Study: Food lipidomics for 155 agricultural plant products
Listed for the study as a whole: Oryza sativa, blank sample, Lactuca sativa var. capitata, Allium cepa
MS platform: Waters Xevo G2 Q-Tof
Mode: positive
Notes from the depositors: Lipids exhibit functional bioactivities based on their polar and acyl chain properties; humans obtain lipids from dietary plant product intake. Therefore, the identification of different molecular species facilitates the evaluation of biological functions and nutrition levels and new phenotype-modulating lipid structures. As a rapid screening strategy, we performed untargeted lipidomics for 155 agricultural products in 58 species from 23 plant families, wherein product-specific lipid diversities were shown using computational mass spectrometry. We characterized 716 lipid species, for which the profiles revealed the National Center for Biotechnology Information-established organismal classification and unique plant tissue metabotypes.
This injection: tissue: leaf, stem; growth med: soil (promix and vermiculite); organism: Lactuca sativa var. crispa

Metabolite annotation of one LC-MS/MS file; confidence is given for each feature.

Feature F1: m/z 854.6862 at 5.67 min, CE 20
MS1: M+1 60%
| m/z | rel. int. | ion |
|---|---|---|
| 397.3825 | 100 | C29H49+ |
| 398.3850 | 29 |  |
| 395.3699 | 16 | C29H47+ |
| 161.1333 | 10 | C12H17+ |
| 147.1180 | 9 | C11H15+ |
| 184.0720 | 5 |  |
| 175.1479 | 5 | C13H19+ |
| 189.1634 | 5 | C14H21+ |
| 396.3636 | 5 | C28H46N+ |
| 203.1791 | 4 | C15H23+ |
| 243.2123 | 4 |  |
| 297.2532 | 4 |  |
| 149.1325 | 4 |  |
| 399.3735 | 3 |  |
| 135.1229 | 3 |  |
| 405.2592 | 3 |  |
Likely formula C53H88O7 ([M+NH4]+, ion C53H92NO7+). Confidence 0.93.
Chance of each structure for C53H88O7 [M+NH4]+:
CCCCCC=CCC=CCC=CCCCCC(=O)OCC1OC(OC2CCC3(C)C(=CCC4C3CCC3(C)C(C(C)CCC(CC)C(C)C)CCC43)C2)C(O)C(O)C1O (in silico) 15%
something else 85%

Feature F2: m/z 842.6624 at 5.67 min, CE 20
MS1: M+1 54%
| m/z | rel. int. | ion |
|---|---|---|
| 184.0727 | 100 | C5H15NO4P+ |
| 842.6607 | 25 | C48H93NO8P+ (precursor) |
| 185.0822 | 5 | C9H13O4+ |
| 659.6049 | 4 |  |
| 185.0739 | 3 |  |
PC 40:2, C48H92NO8P, [M+H]+; phosphatidylcholine by its class-specific fragments. Only the total of carbons and double bonds is known.

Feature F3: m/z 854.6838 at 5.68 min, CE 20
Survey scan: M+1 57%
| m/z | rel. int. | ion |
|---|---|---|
| 397.3831 | 100 | C29H49+ |
| 398.3843 | 36 |  |
| 395.3661 | 13 | C29H47+ |
| 147.1182 | 10 | C11H15+ |
| 257.2180 | 10 |  |
| 396.3611 | 6 | C28H46N+ |
| 161.1337 | 6 | C12H17+ |
| 184.0721 | 6 |  |
| 203.1771 | 5 |  |
| 137.1251 | 4 |  |
| 215.1814 | 4 |  |
| 189.1682 | 4 |  |
| 343.2203 | 4 |  |
| 175.1478 | 4 |  |
| 135.1174 | 4 |  |
| 399.3755 | 3 |  |
| 149.1290 | 3 |  |
| 175.1310 | 3 |  |
Likely formula C53H88O7 ([M+NH4]+, ion C53H92NO7+). Likely class: Steroids and steroid derivatives. Confidence 0.92.
Chance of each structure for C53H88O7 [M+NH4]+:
CCCCCC=CCC=CCC=CCCCCC(=O)OCC1OC(OC2CCC3(C)C(=CCC4C3CCC3(C)C(C(C)CCC(CC)C(C)C)CCC43)C2)C(O)C(O)C1O (in silico) 15%
something else 85%

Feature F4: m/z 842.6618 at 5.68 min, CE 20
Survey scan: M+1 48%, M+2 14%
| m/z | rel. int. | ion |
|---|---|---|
| 184.0723 | 100 | C5H15NO4P+ |
| 842.6627 | 29 | C48H93NO8P+ (precursor) |
| 659.6025 | 5 | C43H79O4+ (C5H14NO4P lost) |
| 185.0774 | 3 |  |
Level 3: PC 40:2 | C48H92NO8P | [M+H]+.

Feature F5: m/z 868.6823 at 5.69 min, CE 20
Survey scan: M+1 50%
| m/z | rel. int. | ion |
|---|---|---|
| 184.0735 | 100 | C5H15NO4P+ |
| 868.6740 | 37 | C50H95NO8P+ (precursor) |
| 184.0627 | 36 |  |
| 533.2604 | 16 |  |
| 593.2856 | 13 |  |
| 685.6016 | 10 |  |
| 593.2578 | 7 |  |
| 409.3839 | 7 | C30H49+ |
| 533.2217 | 7 |  |
| 185.0728 | 6 |  |
| 592.2743 | 4 |  |
| 592.2455 | 4 |  |
| 387.2852 | 4 |  |
| 177.0227 | 3 |  |
| 185.0806 | 3 |  |
[M+H]+ of PC 42:3, C50H94NO8P (rule-based lipid annotation). Sum composition; the individual chains are not resolved.

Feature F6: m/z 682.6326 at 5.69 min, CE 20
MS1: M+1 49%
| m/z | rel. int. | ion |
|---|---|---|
| 664.6189 | 100 | C42H82NO4+ (H2O lost) |
| 665.6215 | 52 |  |
| 682.6339 | 39 | C42H84NO5+ (precursor) |
| 262.2523 | 35 | C18H32N+ |
| 280.2615 | 33 | C18H34NO+ |
| 646.6141 | 25 | C42H80NO3+ (2 H2O lost) |
| 298.2747 | 13 | C18H36NO2+ |
| 666.6313 | 12 |  |
| 647.6129 | 11 |  |
| 263.2545 | 10 |  |
| 281.2657 | 9 |  |
| 245.2270 | 6 | C18H29+ |
| 384.3820 | 5 | C24H50NO2+ |
| 628.5991 | 5 | C42H78NO2+ (3 H2O lost) |
| 263.2278 | 4 |  |
| 298.2581 | 4 |  |
| 647.5849 | 4 |  |
| 119.0835 | 3 |  |
Likely formula C42H83NO5 ([M+H]+, ion C42H84NO5+). Confidence 0.98.

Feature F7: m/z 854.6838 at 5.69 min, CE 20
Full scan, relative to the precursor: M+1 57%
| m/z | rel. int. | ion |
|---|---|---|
| 397.3809 | 100 | C29H49+ |
| 398.3793 | 39 | C28H48N+ |
| 395.3689 | 19 | C29H47+ |
| 161.1313 | 10 | C12H17+ |
| 135.1122 | 6 |  |
| 287.2740 | 6 | C21H35+ |
| 147.1168 | 6 | C11H15+ |
| 189.1644 | 5 | C14H21+ |
| 121.0997 | 4 |  |
| 285.2543 | 4 |  |
| 396.3647 | 4 |  |
| 315.2938 | 3 |  |
| 175.1462 | 3 |  |
| 399.3889 | 3 |  |
| 165.1638 | 3 |  |
Ion formula C53H92NO7+; adduct and structure open. Likely class: Steroids and steroid derivatives. Confidence 0.96.

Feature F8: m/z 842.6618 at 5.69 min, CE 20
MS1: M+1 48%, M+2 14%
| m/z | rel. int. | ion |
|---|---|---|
| 184.0734 | 100 | C5H15NO4P+ |
| 842.6617 | 25 | C48H93NO8P+ (precursor) |
| 185.0746 | 8 |  |
| 659.5894 | 7 |  |
| 581.4262 | 5 |  |
| 660.5865 | 3 |  |
PC 40:2, C48H92NO8P, [M+H]+; phosphatidylcholine by its class-specific fragments. Sum composition; the individual chains are not resolved.

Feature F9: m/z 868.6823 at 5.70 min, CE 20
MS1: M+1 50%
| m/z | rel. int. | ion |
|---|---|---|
| 184.0735 | 100 | C5H15NO4P+ |
| 868.6754 | 44 | C50H95NO8P+ (precursor) |
| 593.2728 | 10 |  |
| 410.3651 | 9 | C25H48NO3+ |
| 685.6029 | 6 |  |
| 592.2682 | 5 |  |
| 436.3804 | 5 | C27H50NO3+ |
| 185.0703 | 4 |  |
| 185.0805 | 3 |  |
phosphatidylcholine; PC 42:3; C50H94NO8P; [M+H]+.

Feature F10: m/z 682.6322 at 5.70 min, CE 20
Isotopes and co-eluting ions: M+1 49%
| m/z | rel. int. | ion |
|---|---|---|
| 664.6210 | 100 | C42H82NO4+ (H2O lost) |
| 665.6255 | 46 |  |
| 262.2537 | 35 | C18H32N+ |
| 280.2634 | 33 | C18H34NO+ |
| 682.6313 | 30 | C42H84NO5+ (precursor) |
| 666.6322 | 17 |  |
| 646.6207 | 14 |  |
| 263.2530 | 14 |  |
| 298.2719 | 11 | C18H36NO2+ |
| 646.5997 | 8 |  |
| 647.6179 | 7 |  |
| 281.2635 | 7 |  |
| 245.2166 | 6 |  |
| 263.2336 | 6 |  |
| 147.1122 | 5 |  |
| 628.5908 | 4 | C38H78NO5+ (C4H6 lost) |
| 133.1025 | 4 |  |
| 119.0864 | 3 |  |
Likely formula C42H83NO5 ([M+H]+, ion C42H84NO5+). Confidence 0.97.

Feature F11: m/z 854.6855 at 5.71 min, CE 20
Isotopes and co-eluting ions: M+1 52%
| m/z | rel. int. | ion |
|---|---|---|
| 397.3812 | 100 | C29H49+ |
| 398.3817 | 28 |  |
| 184.0741 | 14 | C12H10NO+ |
| 395.3652 | 8 | C29H47+ |
| 672.6154 | 7 | C40H82NO6+ (C13H10O lost) |
| 243.2129 | 6 | C18H27+ |
| 161.1313 | 5 | C12H17+ |
| 135.1181 | 5 | C10H15+ |
| 396.3683 | 4 |  |
| 854.6785 | 4 | C53H92NO7+ (precursor) |
| 159.1201 | 4 |  |
| 189.1646 | 4 |  |
| 341.2580 | 4 |  |
| 109.1033 | 4 |  |
| 407.2755 | 3 |  |
| 389.2516 | 3 |  |
| 203.1807 | 3 |  |
| 405.2588 | 3 |  |
Ion formula C53H92NO7+; adduct and structure open. Confidence 0.96.

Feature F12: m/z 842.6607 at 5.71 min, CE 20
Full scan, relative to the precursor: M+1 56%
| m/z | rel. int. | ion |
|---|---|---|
| 184.0726 | 100 | C5H15NO4P+ |
| 842.6556 | 21 | C48H93NO8P+ (precursor) |
| 659.6060 | 5 |  |
| 185.0800 | 4 | C9H13O4+ |
Level 3: PC 40:2 | C48H92NO8P | [M+H]+.

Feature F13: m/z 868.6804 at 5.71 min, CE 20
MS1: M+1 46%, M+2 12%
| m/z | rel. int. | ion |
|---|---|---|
| 184.0728 | 100 | C5H15NO4P+ |
| 868.6932 | 26 |  |
| 593.2751 | 17 |  |
| 592.2940 | 12 |  |
| 592.2487 | 10 |  |
| 685.6136 | 10 | C45H81O4+ (C5H14NO4P lost) |
| 185.0747 | 9 |  |
| 409.3796 | 7 | C30H49+ |
| 533.2548 | 6 |  |
| 387.2936 | 4 |  |
| 727.6185 | 4 |  |
| 390.2665 | 3 |  |
| 217.1989 | 3 |  |
phosphatidylcholine; PC 42:3; C50H94NO8P; [M+H]+.

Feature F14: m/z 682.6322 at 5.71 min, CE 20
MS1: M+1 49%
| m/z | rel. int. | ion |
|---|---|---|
| 664.6206 | 100 | C42H82NO4+ (H2O lost) |
| 665.6218 | 50 |  |
| 280.2607 | 44 |  |
| 262.2519 | 36 | C18H32N+ |
| 682.6306 | 36 | C42H84NO5+ (precursor) |
| 646.6044 | 17 |  |
| 666.6337 | 12 |  |
| 298.2734 | 12 | C18H36NO2+ |
| 647.6171 | 9 |  |
| 384.3835 | 9 | C24H50NO2+ |
| 646.6305 | 7 |  |
| 263.2520 | 6 |  |
| 263.2330 | 6 |  |
| 245.2235 | 5 |  |
| 298.2512 | 4 | C21H32N+ |
| 281.2711 | 4 |  |
| 147.1142 | 3 |  |
| 426.3910 | 3 |  |
Likely formula C42H83NO5 ([M+H]+, ion C42H84NO5+). Confidence 0.98.

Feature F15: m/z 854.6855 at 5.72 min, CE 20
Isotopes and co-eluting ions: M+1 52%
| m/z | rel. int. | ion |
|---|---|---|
| 397.3795 | 100 | C29H49+ |
| 398.3871 | 31 |  |
| 397.4033 | 19 | C26H53O2+ |
| 395.3651 | 16 | C29H47+ |
| 184.0710 | 16 |  |
| 395.3403 | 9 |  |
| 161.1333 | 7 | C12H17+ |
| 175.1479 | 7 | C13H19+ |
| 396.3680 | 6 |  |
| 135.1206 | 6 |  |
| 149.1315 | 5 | C11H17+ |
| 203.1836 | 5 |  |
| 854.6806 | 4 | C53H92NO7+ (precursor) |
| 399.3755 | 4 |  |
| 147.1169 | 4 | C11H15+ |
| 315.2793 | 4 |  |
| 262.2654 | 4 |  |
| 217.1864 | 3 |  |
Likely formula C53H88O7 ([M+NH4]+, ion C53H92NO7+). Confidence 0.90.
Chance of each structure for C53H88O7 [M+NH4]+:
CCCCCC=CCC=CCC=CCCCCC(=O)OCC1OC(OC2CCC3(C)C(=CCC4C3CCC3(C)C(C(C)CCC(CC)C(C)C)CCC43)C2)C(O)C(O)C1O (in silico) 15%
something else 85%

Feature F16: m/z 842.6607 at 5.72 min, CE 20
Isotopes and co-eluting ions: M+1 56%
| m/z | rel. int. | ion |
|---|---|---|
| 184.0726 | 100 | C5H15NO4P+ |
| 842.6547 | 21 | C48H93NO8P+ (precursor) |
| 185.0773 | 7 |  |
Lipid: PC 40:2 (C48H92NO8P, [M+H]+).

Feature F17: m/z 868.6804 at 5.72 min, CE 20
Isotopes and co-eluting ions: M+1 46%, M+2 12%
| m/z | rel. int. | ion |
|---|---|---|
| 184.0732 | 100 | C5H15NO4P+ |
| 868.6855 | 32 | C50H95NO8P+ (precursor) |
| 185.0689 | 19 |  |
| 107.0794 | 12 |  |
| 593.2772 | 10 |  |
| 409.3914 | 7 |  |
| 685.6055 | 7 |  |
| 137.0967 | 7 | C9H13O+ |
| 533.2628 | 6 |  |
| 408.2798 | 5 |  |
| 728.6129 | 4 | C46H82NO5+ (C4H13O3P lost) |
| 592.2794 | 3 |  |
phosphatidylcholine; PC 42:3; C50H94NO8P; [M+H]+.

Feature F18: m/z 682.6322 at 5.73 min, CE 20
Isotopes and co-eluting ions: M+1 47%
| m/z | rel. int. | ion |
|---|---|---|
| 664.6209 | 100 | C42H82NO4+ (H2O lost) |
| 665.6243 | 51 |  |
| 262.2542 | 43 | C18H32N+ |
| 682.6393 | 29 | C42H84NO5+ (precursor) |
| 280.2633 | 27 | C18H34NO+ |
| 646.6048 | 14 |  |
| 298.2749 | 12 | C18H36NO2+ |
| 263.2400 | 11 |  |
| 647.6169 | 8 |  |
| 281.2712 | 7 |  |
| 666.6270 | 7 |  |
| 133.1036 | 6 |  |
| 263.2542 | 4 |  |
| 384.3734 | 4 |  |
| 119.0875 | 4 |  |
| 299.2721 | 3 |  |
| 123.1157 | 3 |  |
| 651.8484 | 3 |  |
Likely formula C42H83NO5 ([M+H]+, ion C42H84NO5+). Likely class: Sphingolipids. Confidence 0.98.

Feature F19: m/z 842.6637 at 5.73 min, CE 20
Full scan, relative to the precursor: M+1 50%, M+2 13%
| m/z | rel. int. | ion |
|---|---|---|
| 184.0728 | 100 | C5H15NO4P+ |
| 842.6643 | 30 | C48H93NO8P+ (precursor) |
| 185.0761 | 8 |  |
| 660.0776 | 4 |  |
| 659.5932 | 4 |  |
[M+H]+ of PC 40:2, C48H92NO8P (rule-based lipid annotation).

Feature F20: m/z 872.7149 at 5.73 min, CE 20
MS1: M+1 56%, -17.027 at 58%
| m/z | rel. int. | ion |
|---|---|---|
| 710.6615 | 100 | C44H88NO5+ (C6H10O5 lost) |
| 692.6558 | 92 | C44H86NO4+ (C6H12O6 lost) |
| 693.6533 | 69 | C48H85O2+ (C2H13NO8 lost) |
| 711.6649 | 55 | C48H87O3+ (C2H11NO7 lost) |
| 533.2403 | 32 |  |
| 593.2705 | 31 |  |
| 674.6500 | 21 | C44H84NO3+ (C6H14O7 lost) |
| 687.6232 | 21 |  |
| 280.2622 | 21 | C18H34NO+ |
| 694.6671 | 16 | C44H88NO4+ (C6H10O6 lost) |
| 592.2669 | 14 |  |
| 712.6937 | 13 | C48H90NO2+ (C2H8O8 lost) |
| 262.2468 | 13 |  |
| 692.6102 | 13 |  |
| 675.6505 | 11 |  |
| 281.2739 | 9 |  |
| 688.6195 | 8 |  |
| 712.6483 | 8 | C43H86NO6+ (C7H12O4 lost) |
Likely formula C50H97NO10 ([M+H]+, ion C50H98NO10+). Likely class: Sphingolipids. Confidence 0.94.

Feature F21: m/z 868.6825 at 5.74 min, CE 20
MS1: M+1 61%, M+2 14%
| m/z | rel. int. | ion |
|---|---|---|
| 184.0726 | 100 | C5H15NO4P+ |
| 593.2667 | 21 |  |
| 593.2921 | 14 |  |
| 592.2704 | 13 |  |
| 868.6926 | 11 |  |
| 409.3820 | 10 | C30H49+ |
| 685.6028 | 6 |  |
| 533.2707 | 4 |  |
| 185.0750 | 4 |  |
| 533.2482 | 4 |  |
| 410.3786 | 4 |  |
| 387.2896 | 4 |  |
Fragments are those of a phosphatidylcholine. Mass fits PC 42:3, C50H94NO8P, as [M+H]+.

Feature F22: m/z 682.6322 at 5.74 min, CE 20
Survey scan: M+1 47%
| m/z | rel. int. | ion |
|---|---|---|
| 664.6255 | 100 | C42H82NO4+ (H2O lost) |
| 682.6342 | 43 | C42H84NO5+ (precursor) |
| 280.2638 | 39 | C18H34NO+ |
| 262.2513 | 39 | C18H32N+ |
| 665.6277 | 36 |  |
| 666.6406 | 12 |  |
| 646.6107 | 11 | C42H80NO3+ (2 H2O lost) |
| 298.2669 | 11 |  |
| 263.2458 | 8 |  |
| 665.6609 | 8 |  |
| 665.5920 | 7 |  |
| 647.5995 | 7 | C42H79O4+ (H2O + NH3 lost) |
| 281.2714 | 7 |  |
| 384.3878 | 7 |  |
| 666.6015 | 7 | C41H80NO5+ (CH4 lost) |
| 298.2872 | 6 |  |
| 647.6382 | 5 |  |
| 646.5802 | 5 |  |
Likely formula C42H83NO5 ([M+H]+, ion C42H84NO5+). Likely class: Sphingolipids. Confidence 0.95.

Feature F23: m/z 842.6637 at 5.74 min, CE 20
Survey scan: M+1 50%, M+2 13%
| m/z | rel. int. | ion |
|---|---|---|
| 184.0736 | 100 | C5H15NO4P+ |
| 842.6666 | 30 | C48H93NO8P+ (precursor) |
| 383.3721 | 8 |  |
| 185.0773 | 6 |  |
| 659.5998 | 5 | C43H79O4+ (C5H14NO4P lost) |
Lipid: PC 40:2 (C48H92NO8P, [M+H]+).

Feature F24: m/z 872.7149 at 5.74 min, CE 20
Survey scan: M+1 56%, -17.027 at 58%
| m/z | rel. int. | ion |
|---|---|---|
| 710.6578 | 100 |  |
| 692.6537 | 79 | C44H86NO4+ (C6H12O6 lost) |
| 711.6589 | 29 |  |
| 693.6547 | 23 |  |
| 593.2766 | 19 |  |
| 711.6931 | 19 |  |
| 262.2549 | 15 | C18H32N+ |
| 687.6377 | 13 |  |
| 203.1010 | 13 |  |
| 712.6744 | 13 |  |
| 693.6832 | 10 |  |
| 280.2678 | 9 |  |
| 263.2469 | 8 |  |
| 674.6334 | 7 | C40H84NO6+ (C10H14O4 lost) |
| 412.4029 | 6 |  |
| 688.6208 | 6 |  |
| 694.6459 | 6 | C47H84NO2+ (C3H14O8 lost) |
| 533.2335 | 6 |  |
Likely formula C50H97NO10 ([M+H]+, ion C50H98NO10+). Confidence 0.95.

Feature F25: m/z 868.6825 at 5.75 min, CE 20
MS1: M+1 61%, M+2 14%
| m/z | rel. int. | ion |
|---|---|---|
| 184.0726 | 100 | C5H15NO4P+ |
| 868.6870 | 41 | C50H95NO8P+ (precursor) |
| 593.2765 | 28 |  |
| 533.2697 | 15 |  |
| 592.2775 | 15 |  |
| 185.0740 | 6 |  |
| 409.3737 | 6 |  |
| 594.2859 | 6 |  |
| 161.1238 | 6 |  |
| 534.2471 | 5 |  |
| 685.5966 | 5 |  |
| 756.6649 | 4 |  |
| 533.2284 | 4 |  |
| 727.6309 | 3 |  |
| 407.2786 | 3 |  |
| 201.1590 | 3 |  |
Lipid: PC 42:3 (C50H94NO8P, [M+H]+).

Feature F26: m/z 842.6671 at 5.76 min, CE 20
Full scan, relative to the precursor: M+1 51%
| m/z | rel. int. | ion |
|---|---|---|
| 184.0729 | 100 | C5H15NO4P+ |
| 842.6639 | 29 | C48H93NO8P+ (precursor) |
| 383.3676 | 24 | C28H47+ |
| 384.3708 | 5 |  |
| 185.0733 | 4 |  |
| 384.3538 | 3 |  |
| 161.1283 | 3 |  |
Likely formula C48H92NO8P ([M+H]+, ion C48H93NO8P+). Likely class: Glycerophospholipids. Confidence 0.94.

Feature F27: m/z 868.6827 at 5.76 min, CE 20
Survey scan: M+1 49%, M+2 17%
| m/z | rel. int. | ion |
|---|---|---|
| 184.0738 | 100 | C5H15NO4P+ |
| 593.2756 | 47 |  |
| 868.6865 | 35 | C50H95NO8P+ (precursor) |
| 409.3871 | 9 |  |
| 149.1265 | 8 |  |
| 533.2373 | 7 |  |
| 533.2676 | 7 |  |
| 592.2814 | 6 |  |
| 685.6143 | 5 | C45H81O4+ (C5H14NO4P lost) |
| 109.1023 | 4 | C8H13+ |
| 534.2607 | 4 |  |
| 592.2518 | 4 |  |
| 410.3803 | 3 |  |
| 425.2754 | 3 |  |
| 185.0724 | 3 |  |
Lipid: PC 42:3 (C50H94NO8P, [M+H]+).

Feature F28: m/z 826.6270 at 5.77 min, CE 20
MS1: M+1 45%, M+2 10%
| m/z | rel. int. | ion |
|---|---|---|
| 685.6134 | 100 | C45H81O4+ (C2H8NO4P lost) |
| 686.6225 | 28 | C41H85NO4P+ (C6H4O4 lost) |
| 686.5997 | 25 |  |
| 259.2051 | 10 | C18H27O+ |
| 685.7410 | 7 |  |
| 687.6032 | 4 |  |
| 687.6326 | 4 |  |
phosphatidylethanolamine; PE 42:3; C47H88NO8P; [M+H]+.

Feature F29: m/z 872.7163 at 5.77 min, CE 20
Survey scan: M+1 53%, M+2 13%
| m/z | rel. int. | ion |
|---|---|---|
| 710.6632 | 100 | C44H88NO5+ (C6H10O5 lost) |
| 692.6484 | 87 |  |
| 693.6589 | 49 | C48H85O2+ (C2H13NO8 lost) |
| 593.2710 | 40 |  |
| 711.6667 | 40 |  |
| 687.6314 | 34 |  |
| 280.2643 | 23 | C18H34NO+ |
| 262.2545 | 17 | C18H32N+ |
| 674.6113 | 16 |  |
| 688.6326 | 15 |  |
| 387.2616 | 14 |  |
| 533.2408 | 13 |  |
| 594.2765 | 10 |  |
| 674.6589 | 10 | C48H84N+ (C2H14O10 lost) |
| 298.2761 | 8 | C18H36NO2+ |
| 592.2625 | 7 |  |
| 712.6776 | 6 | C44H90NO5+ (C6H8O5 lost) |
| 694.6581 | 6 |  |
Likely formula C50H97NO10 ([M+H]+, ion C50H98NO10+). Likely class: Sphingolipids. Confidence 0.95.
